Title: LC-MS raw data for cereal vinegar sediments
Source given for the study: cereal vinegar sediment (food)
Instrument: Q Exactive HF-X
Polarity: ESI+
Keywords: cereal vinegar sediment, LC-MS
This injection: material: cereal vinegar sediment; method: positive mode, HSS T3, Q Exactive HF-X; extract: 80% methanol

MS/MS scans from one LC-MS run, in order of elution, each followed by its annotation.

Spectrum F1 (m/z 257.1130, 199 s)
- >33%: 126.0553 [C6H8NO2+]
- 8-33%: 108.0449 [C6H6NO+], 73.0291 [C3H5O2+]
- <8%: 257.1148 [C11H17N2O5+ (precursor)], 239.1046, 234.9904, 209.0926, 191.0816, 115.0395, 98.0323, 97.0290, 61.0292, 57.0343 [C3H5O+]
What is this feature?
Ion formula C11H17N2O5+; adduct and structure open.

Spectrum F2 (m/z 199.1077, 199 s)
- >33%: 199.1077 [C9H15N2O3+ (precursor)], 181.0968, 72.0816 [C4H10N+]
- 8-33%: 193.0976, 182.0454, 175.0182, 163.0869 [C9H11N2O+], 158.0023, 154.0867 [C8H12NO2+], 154.0508 [C7H8NO3+], 153.1026 [C8H13N2O+], 153.0642, 151.0856, 139.0867 [C7H11N2O+], 132.9587, 125.0710 [C6H9N2O+], 106.9925, 98.0606 [C5H8NO+], 97.0291 [C5H5O2+], 88.0398 [C3H6NO2+], 84.0452 [C4H6NO+], 74.0972 [C4H12N+], 70.0659 [C4H8N+]
- <8%: 182.0926, 171.0777 [C7H11N2O3+], 133.0081, 126.0554 [C6H8NO2+], 100.0764 [C5H10NO+]
Which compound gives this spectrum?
Ion formula C9H15N2O3+; adduct and structure open.

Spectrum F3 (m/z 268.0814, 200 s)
- >33%: 222.0768 [C11H12NO4+]
- 8-33%: 268.0824 [C12H14NO6+ (precursor)], 176.0711 [C10H10NO2+], 60.0452 [C2H6NO+]
- <8%: 250.1453, 250.1140, 250.0708, 232.1000, 223.0805, 206.0820, 204.0662, 156.0773, 151.0957, 150.0918, 130.0500, 121.0764, 110.0714, 97.0292, 85.0291, 84.0451, 70.0659 [C4H8N+]
What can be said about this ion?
Ion formula C12H14NO6+; adduct and structure open.
